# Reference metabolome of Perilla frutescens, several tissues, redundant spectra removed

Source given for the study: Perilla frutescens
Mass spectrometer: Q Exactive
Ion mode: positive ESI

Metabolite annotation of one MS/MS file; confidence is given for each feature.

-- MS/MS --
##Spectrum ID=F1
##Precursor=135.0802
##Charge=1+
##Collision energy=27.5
Ion at 53.039, int. 0.04 [C4H5+]
Ion at 55.055, int. 0.03 [C4H7+]
Ion at 65.039, int. 0.05 [C5H5+]
Ion at 67.055, int. 0.05 [C5H7+]
Ion at 79.055, int. 0.32 [C6H7+]
Ion at 81.071, int. 0.03 [C6H9+]
Ion at 89.039, int. 0.02
Ion at 91.055, int. 0.55 [C7H7+]
Ion at 92.063, int. 0.02
Ion at 93.070, int. 0.21 [C7H9+]
Ion at 95.050, int. 0.06 [C6H7O+]
Ion at 105.045, int. 0.02
Ion at 105.070, int. 0.16 [C8H9+]
Ion at 107.050, int. 0.08 [C7H7O+]
Ion at 107.086, int. 0.33 [C8H11+]
Ion at 109.065, int. 0.05 [C7H9O+]
Ion at 115.055, int. 0.11
Ion at 117.070, int. 0.03 [C9H9+]
Ion at 119.036, int. 0.02
Ion at 119.061, int. 0.02
Ion at 119.086, int. 0.06
Ion at 135.081, int. 1.00 [precursor]
ID: Composition C9H11O+; not identified further. Estimated probability 1.00.

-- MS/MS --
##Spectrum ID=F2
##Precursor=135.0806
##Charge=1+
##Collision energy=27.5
Ion at 53.040, int. 0.06 [C4H5+]
Ion at 55.019, int. 0.12 [C3H3O+]
Ion at 55.055, int. 0.03
Ion at 65.039, int. 0.11 [C5H5+]
Ion at 67.055, int. 0.07 [C5H7+]
Ion at 69.034, int. 0.11 [C4H5O+]
Ion at 79.055, int. 0.58 [C6H7+]
Ion at 89.039, int. 0.06 [C7H5+]
Ion at 91.055, int. 1.00 [C7H7+]
Ion at 92.063, int. 0.03
Ion at 93.071, int. 0.22 [C7H9+]
Ion at 95.050, int. 0.12 [C6H7O+]
Ion at 105.070, int. 0.34 [C8H9+]
Ion at 107.050, int. 0.16 [C7H7O+]
Ion at 107.086, int. 0.60 [C8H11+]
Ion at 109.065, int. 0.15 [C7H9O+]
Ion at 115.055, int. 0.28
Ion at 117.070, int. 0.19 [C9H9+]
Ion at 119.035, int. 0.03
Ion at 119.061, int. 0.08
Ion at 119.086, int. 0.06
Ion at 135.081, int. 0.48 [precursor]
ID: Composition C9H11O+; not identified further. Estimated probability 1.00.

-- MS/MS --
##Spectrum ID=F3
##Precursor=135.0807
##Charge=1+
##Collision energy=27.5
Ion at 53.040, int. 0.08 [C4H5+]
Ion at 55.019, int. 0.04 [C3H3O+]
Ion at 65.039, int. 0.07 [C5H5+]
Ion at 67.055, int. 0.05 [C5H7+]
Ion at 79.055, int. 0.58 [C6H7+]
Ion at 89.039, int. 0.11 [C7H5+]
Ion at 91.055, int. 0.80 [C7H7+]
Ion at 93.071, int. 0.12 [C7H9+]
Ion at 95.050, int. 0.08 [C6H7O+]
Ion at 105.045, int. 0.04
Ion at 105.070, int. 0.20 [C8H9+]
Ion at 107.050, int. 0.21 [C7H7O+]
Ion at 107.086, int. 0.36 [C8H11+]
Ion at 109.065, int. 0.08 [C7H9O+]
Ion at 115.055, int. 0.30
Ion at 117.034, int. 0.04
Ion at 117.070, int. 0.16 [C9H9+]
Ion at 119.036, int. 0.07
Ion at 119.061, int. 0.05
Ion at 119.086, int. 0.03
Ion at 133.029, int. 0.03
Ion at 135.081, int. 1.00 [precursor]
ID: Composition C9H11O+; not identified further. Estimated probability 1.00.

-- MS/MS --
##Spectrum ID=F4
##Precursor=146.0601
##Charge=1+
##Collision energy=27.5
Ion at 91.055, int. 0.26 [C7H7+]
Ion at 100.076, int. 0.01
Ion at 117.058, int. 0.06
Ion at 118.065, int. 1.00 [C8H8N+]
Ion at 119.069, int. 0.03
Ion at 128.050, int. 0.04 [C9H6N+]
Ion at 146.060, int. 0.17 [precursor]
ID: Composition C9H8NO+; not identified further. Estimated probability 1.00.

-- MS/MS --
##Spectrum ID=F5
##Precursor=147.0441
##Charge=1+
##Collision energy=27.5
Ion at 65.039, int. 0.12 [C5H5+]
Ion at 71.041, int. 0.01
Ion at 91.055, int. 1.00 [C7H7+]
Ion at 92.058, int. 0.02
Ion at 105.070, int. 0.03
Ion at 119.050, int. 0.94 [C8H7O+]
Ion at 119.086, int. 0.05
Ion at 120.053, int. 0.02
Ion at 147.044, int. 0.35 [precursor]
ID: Composition C9H7O2+; not identified further. Estimated probability 1.00.

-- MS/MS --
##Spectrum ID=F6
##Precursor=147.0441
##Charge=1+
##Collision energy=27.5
Ion at 65.039, int. 0.10 [C5H5+]
Ion at 91.055, int. 1.00 [C7H7+]
Ion at 92.058, int. 0.02
Ion at 105.070, int. 0.02
Ion at 119.050, int. 0.86 [C8H7O+]
Ion at 119.086, int. 0.03
Ion at 120.053, int. 0.02
Ion at 147.044, int. 0.32 [precursor]
ID: Composition C9H7O2+; not identified further. Estimated probability 1.00.

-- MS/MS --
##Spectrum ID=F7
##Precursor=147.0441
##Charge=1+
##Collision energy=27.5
Ion at 65.039, int. 0.10 [C5H5+]
Ion at 91.055, int. 1.00 [C7H7+]
Ion at 92.058, int. 0.02
Ion at 101.080, int. 0.02
Ion at 105.070, int. 0.04
Ion at 119.049, int. 0.81 [C8H7O+]
Ion at 119.086, int. 0.05
Ion at 120.053, int. 0.02
Ion at 123.965, int. 0.01
Ion at 147.044, int. 0.33 [precursor]
ID: Composition C9H7O2+; not identified further. Estimated probability 1.00.

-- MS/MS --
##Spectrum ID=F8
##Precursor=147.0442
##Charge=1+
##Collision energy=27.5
Ion at 65.039, int. 0.11 [C5H5+]
Ion at 84.045, int. 0.01
Ion at 91.055, int. 1.00 [C7H7+]
Ion at 92.058, int. 0.03
Ion at 105.070, int. 0.05
Ion at 117.070, int. 0.01
Ion at 119.050, int. 0.85 [C8H7O+]
Ion at 119.085, int. 0.05
Ion at 120.053, int. 0.02
Ion at 129.071, int. 0.01
Ion at 147.044, int. 0.35 [precursor]
ID: Composition C9H7O2+; not identified further. Estimated probability 1.00.

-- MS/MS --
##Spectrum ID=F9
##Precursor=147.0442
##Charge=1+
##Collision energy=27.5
Ion at 65.039, int. 0.10 [C5H5+]
Ion at 70.976, int. 0.01
Ion at 84.045, int. 0.01
Ion at 91.055, int. 1.00 [C7H7+]
Ion at 92.058, int. 0.03
Ion at 101.079, int. 0.01
Ion at 105.070, int. 0.02
Ion at 119.050, int. 0.92 [C8H7O+]
Ion at 119.086, int. 0.01
Ion at 120.053, int. 0.02
Ion at 147.044, int. 0.31 [precursor]
ID: Composition C9H7O2+; not identified further. Estimated probability 1.00.

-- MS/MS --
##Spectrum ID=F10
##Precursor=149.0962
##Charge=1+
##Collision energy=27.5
Ion at 53.039, int. 0.05 [C4H5+]
Ion at 55.019, int. 0.03 [C3H3O+]
Ion at 65.039, int. 0.18 [C5H5+]
Ion at 79.055, int. 0.24 [C6H7+]
Ion at 91.055, int. 0.33 [C7H7+]
Ion at 93.034, int. 0.04 [C6H5O+]
Ion at 93.070, int. 0.41 [C7H9+]
Ion at 95.050, int. 0.05 [C6H7O+]
Ion at 103.055, int. 0.06 [C8H7+]
Ion at 105.070, int. 0.29 [C8H9+]
Ion at 106.078, int. 0.05 [C8H10+•]
Ion at 107.086, int. 0.05 [C8H11+]
Ion at 111.045, int. 0.04
Ion at 116.062, int. 0.04
Ion at 119.086, int. 0.04 [C9H11+]
Ion at 121.029, int. 0.20
Ion at 121.040, int. 0.05
Ion at 121.065, int. 0.10 [C8H9O+]
Ion at 121.101, int. 0.23 [C9H13+]
Ion at 123.081, int. 0.03 [C8H11O+]
Ion at 131.086, int. 0.05 [C10H11+]
Ion at 149.096, int. 1.00 [precursor]
ID: Composition C10H13O+; not identified further. Estimated probability 1.00.

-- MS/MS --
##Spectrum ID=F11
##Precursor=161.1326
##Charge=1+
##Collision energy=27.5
Ion at 55.055, int. 0.06 [C4H7+]
Ion at 69.071, int. 0.02
Ion at 79.055, int. 0.02
Ion at 81.071, int. 0.01
Ion at 91.055, int. 0.09 [C7H7+]
Ion at 93.071, int. 0.01
Ion at 103.055, int. 0.01
Ion at 105.070, int. 0.17 [C8H9+]
Ion at 107.086, int. 0.01
Ion at 115.055, int. 0.01
Ion at 117.070, int. 0.04
Ion at 119.086, int. 1.00 [C9H11+]
Ion at 120.089, int. 0.02
Ion at 121.102, int. 0.03
Ion at 131.086, int. 0.03
Ion at 133.101, int. 0.18 [C10H13+]
Ion at 161.133, int. 0.19 [precursor]
ID: Composition C12H17+; not identified further. Estimated probability 1.00.

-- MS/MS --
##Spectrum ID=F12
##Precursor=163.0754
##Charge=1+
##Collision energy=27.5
Ion at 53.039, int. 0.04
Ion at 79.055, int. 0.10 [C6H7+]
Ion at 81.071, int. 0.04
Ion at 89.039, int. 0.11 [C7H5+]
Ion at 91.055, int. 1.00 [C7H7+]
Ion at 93.070, int. 0.07 [C7H9+]
Ion at 95.050, int. 0.05 [C6H7O+]
Ion at 103.055, int. 0.07 [C8H7+]
Ion at 107.050, int. 0.06 [C7H7O+]
Ion at 107.086, int. 0.15 [C8H11+]
Ion at 115.055, int. 0.07 [C9H7+]
Ion at 117.034, int. 0.10 [C8H5O+]
Ion at 117.070, int. 0.33 [C9H9+]
Ion at 119.086, int. 0.17 [C9H11+]
Ion at 121.101, int. 0.04
Ion at 131.049, int. 0.06 [C9H7O+]
Ion at 133.028, int. 0.08 [C8H5O2+]
Ion at 135.044, int. 0.24 [C8H7O2+]
Ion at 135.117, int. 0.04
Ion at 145.029, int. 0.07
Ion at 145.065, int. 0.05 [C10H9O+]
Ion at 163.075, int. 0.10 [precursor]
ID: Composition C10H11O2+; not identified further. Estimated probability 1.00.

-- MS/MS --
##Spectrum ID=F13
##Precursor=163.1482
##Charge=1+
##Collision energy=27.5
Ion at 55.055, int. 0.13 [C4H7+]
Ion at 69.071, int. 0.35 [C5H9+]
Ion at 79.055, int. 0.28 [C6H7+]
Ion at 83.086, int. 0.11 [C6H11+]
Ion at 89.039, int. 0.59
Ion at 91.055, int. 0.21 [C7H7+]
Ion at 93.070, int. 0.37 [C7H9+]
Ion at 95.050, int. 0.09
Ion at 95.086, int. 0.09 [C7H11+]
Ion at 103.055, int. 0.19
Ion at 105.070, int. 0.21 [C8H9+]
Ion at 107.050, int. 0.15
Ion at 107.086, int. 0.91 [C8H11+]
Ion at 117.034, int. 0.46
Ion at 119.086, int. 0.12 [C9H11+]
Ion at 121.065, int. 0.09
Ion at 121.101, int. 1.00 [C9H13+]
Ion at 131.049, int. 0.17
Ion at 135.044, int. 0.78
Ion at 135.117, int. 0.25 [C10H15+]
Ion at 145.029, int. 0.35
Ion at 163.148, int. 0.33 [precursor]
ID: Composition C12H19+; not identified further. Estimated probability 1.00.

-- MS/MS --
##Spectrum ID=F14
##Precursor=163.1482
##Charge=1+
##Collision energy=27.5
Ion at 53.040, int. 0.21 [C4H5+]
Ion at 55.055, int. 0.14 [C4H7+]
Ion at 67.055, int. 0.21 [C5H7+]
Ion at 69.071, int. 0.23 [C5H9+]
Ion at 79.055, int. 0.73 [C6H7+]
Ion at 81.071, int. 0.45 [C6H9+]
Ion at 89.039, int. 0.13
Ion at 91.055, int. 0.23 [C7H7+]
Ion at 93.071, int. 0.74 [C7H9+]
Ion at 95.050, int. 0.29
Ion at 95.086, int. 0.43 [C7H11+]
Ion at 105.034, int. 0.12
Ion at 105.070, int. 0.12 [C8H9+]
Ion at 107.086, int. 1.00 [C8H11+]
Ion at 117.034, int. 0.10
Ion at 119.086, int. 0.12 [C9H11+]
Ion at 121.065, int. 0.10
Ion at 121.101, int. 0.79 [C9H13+]
Ion at 133.029, int. 0.55
Ion at 135.044, int. 0.74
Ion at 135.117, int. 0.17 [C10H15+]
Ion at 163.148, int. 0.73 [precursor]
ID: Composition C12H19+; not identified further. Estimated probability 1.00.

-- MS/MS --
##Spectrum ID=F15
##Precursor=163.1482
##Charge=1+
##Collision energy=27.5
Ion at 53.039, int. 0.22 [C4H5+]
Ion at 55.055, int. 0.16 [C4H7+]
Ion at 67.055, int. 0.36 [C5H7+]
Ion at 69.071, int. 0.20 [C5H9+]
Ion at 79.055, int. 1.00 [C6H7+]
Ion at 81.071, int. 0.74 [C6H9+]
Ion at 89.039, int. 0.21
Ion at 91.055, int. 0.26 [C7H7+]
Ion at 93.071, int. 0.98 [C7H9+]
Ion at 95.050, int. 0.37
Ion at 95.086, int. 0.58 [C7H11+]
Ion at 105.034, int. 0.13
Ion at 105.070, int. 0.15 [C8H9+]
Ion at 107.050, int. 0.11
Ion at 107.086, int. 0.94 [C8H11+]
Ion at 117.034, int. 0.15
Ion at 121.102, int. 0.99 [C9H13+]
Ion at 133.029, int. 0.49
Ion at 135.044, int. 0.89
Ion at 135.117, int. 0.18 [C10H15+]
Ion at 145.101, int. 0.15
Ion at 163.148, int. 0.74 [precursor]
ID: Composition C12H19+; not identified further. Estimated probability 1.00.

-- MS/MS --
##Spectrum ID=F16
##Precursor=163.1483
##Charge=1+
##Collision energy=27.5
Ion at 53.040, int. 0.10 [C4H5+]
Ion at 54.035, int. 0.07
Ion at 55.055, int. 0.06 [C4H7+]
Ion at 69.071, int. 0.26 [C5H9+]
Ion at 72.938, int. 0.06
Ion at 79.055, int. 0.28 [C6H7+]
Ion at 81.046, int. 0.05
Ion at 81.071, int. 0.19 [C6H9+]
Ion at 91.055, int. 0.15 [C7H7+]
Ion at 93.071, int. 0.40 [C7H9+]
Ion at 95.050, int. 0.22
Ion at 95.086, int. 0.18 [C7H11+]
Ion at 105.034, int. 0.08
Ion at 105.045, int. 0.06
Ion at 105.070, int. 0.11 [C8H9+]
Ion at 107.086, int. 1.00 [C8H11+]
Ion at 121.102, int. 0.29 [C9H13+]
Ion at 133.029, int. 0.28
Ion at 135.044, int. 0.36
Ion at 135.117, int. 0.13 [C10H15+]
Ion at 145.102, int. 0.07
Ion at 163.148, int. 0.63 [precursor]
ID: Composition C12H19+; not identified further. Estimated probability 1.00.

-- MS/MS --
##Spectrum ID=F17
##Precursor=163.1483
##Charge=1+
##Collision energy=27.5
Ion at 69.071, int. 0.11 [C5H9+]
Ion at 79.055, int. 0.22 [C6H7+]
Ion at 81.071, int. 0.17 [C6H9+]
Ion at 89.039, int. 0.27
Ion at 91.055, int. 1.00 [C7H7+]
Ion at 93.071, int. 0.30 [C7H9+]
Ion at 95.050, int. 0.07
Ion at 95.086, int. 0.14 [C7H11+]
Ion at 103.055, int. 0.13
Ion at 105.070, int. 0.10 [C8H9+]
Ion at 107.050, int. 0.11
Ion at 107.086, int. 0.69 [C8H11+]
Ion at 115.055, int. 0.07
Ion at 117.034, int. 0.22
Ion at 117.070, int. 0.32
Ion at 119.086, int. 0.18 [C9H11+]
Ion at 121.102, int. 0.20 [C9H13+]
Ion at 131.049, int. 0.12
Ion at 135.044, int. 0.45
Ion at 135.117, int. 0.20 [C10H15+]
Ion at 145.029, int. 0.16
Ion at 163.148, int. 0.27 [precursor]
ID: Composition C12H19+; not identified further. Estimated probability 0.99.

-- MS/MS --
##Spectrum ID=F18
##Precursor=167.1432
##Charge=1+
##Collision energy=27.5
Ion at 55.055, int. 0.23 [C4H7+]
Ion at 67.055, int. 0.36 [C5H7+]
Ion at 69.071, int. 0.25 [C5H9+]
Ion at 71.050, int. 0.34 [C4H7O+]
Ion at 73.066, int. 0.12 [C4H9O+]
Ion at 78.047, int. 0.22 [C6H6+•]
Ion at 79.055, int. 0.38 [C6H7+]
Ion at 81.071, int. 0.39 [C6H9+]
Ion at 91.055, int. 0.20 [C7H7+]
Ion at 93.070, int. 0.55 [C7H9+]
Ion at 95.086, int. 1.00 [C7H11+]
Ion at 97.065, int. 0.13 [C6H9O+]
Ion at 107.050, int. 0.16
Ion at 107.086, int. 0.57 [C8H11+]
Ion at 109.102, int. 0.22 [C8H13+]
Ion at 111.081, int. 0.11 [C7H11O+]
Ion at 121.101, int. 0.37 [C9H13+]
Ion at 123.044, int. 0.36
Ion at 124.052, int. 0.11
Ion at 139.075, int. 0.13
Ion at 149.132, int. 0.25 [C11H17+]
Ion at 167.143, int. 0.11 [precursor]
ID: Composition C11H19O+; not identified further. Estimated probability 1.00.

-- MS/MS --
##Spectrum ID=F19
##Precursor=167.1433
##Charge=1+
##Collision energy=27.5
Ion at 55.055, int. 0.91 [C4H7+]
Ion at 59.050, int. 0.12 [C3H7O+]
Ion at 67.055, int. 0.18 [C5H7+]
Ion at 69.034, int. 0.25 [C4H5O+]
Ion at 69.071, int. 0.11 [C5H9+]
Ion at 79.055, int. 0.19 [C6H7+]
Ion at 81.071, int. 0.18 [C6H9+]
Ion at 83.050, int. 1.00 [C5H7O+]
Ion at 83.086, int. 0.36 [C6H11+]
Ion at 85.065, int. 0.10 [C5H9O+]
Ion at 93.071, int. 0.19 [C7H9+]
Ion at 95.086, int. 0.12 [C7H11+]
Ion at 97.102, int. 0.10 [C7H13+]
Ion at 105.070, int. 0.11 [C8H9+]
Ion at 107.086, int. 0.35 [C8H11+]
Ion at 109.102, int. 0.19 [C8H13+]
Ion at 111.081, int. 0.27 [C7H11O+]
Ion at 121.102, int. 0.19 [C9H13+]
Ion at 123.044, int. 0.09
Ion at 125.096, int. 0.12 [C8H13O+]
Ion at 149.096, int. 0.13
Ion at 167.143, int. 0.41 [precursor]
ID: C11H19O+; most likely C11H18O as [M+H]+. No structure assigned. Estimated probability 0.98.

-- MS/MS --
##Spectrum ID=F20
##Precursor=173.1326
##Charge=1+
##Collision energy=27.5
Ion at 55.055, int. 0.05 [C4H7+]
Ion at 81.071, int. 0.04 [C6H9+]
Ion at 83.050, int. 0.06
Ion at 91.055, int. 0.12 [C7H7+]
Ion at 101.060, int. 0.04
Ion at 105.070, int. 0.13 [C8H9+]
Ion at 111.045, int. 0.07
Ion at 115.055, int. 0.03 [C9H7+]
Ion at 117.070, int. 0.11 [C9H9+]
Ion at 119.086, int. 0.11 [C9H11+]
Ion at 129.070, int. 0.11 [C10H9+]
Ion at 130.078, int. 0.07 [C10H10+•]
Ion at 131.086, int. 0.62 [C10H11+]
Ion at 143.086, int. 0.19 [C11H11+]
Ion at 144.094, int. 0.09 [C11H12+•]
Ion at 145.101, int. 0.40 [C11H13+]
Ion at 155.070, int. 0.04
Ion at 155.086, int. 0.04
Ion at 158.073, int. 0.15
Ion at 158.109, int. 0.26 [C12H14+•]
Ion at 159.081, int. 0.05
Ion at 173.133, int. 1.00 [precursor]
ID: Composition C13H17+; not identified further. Estimated probability 1.00.
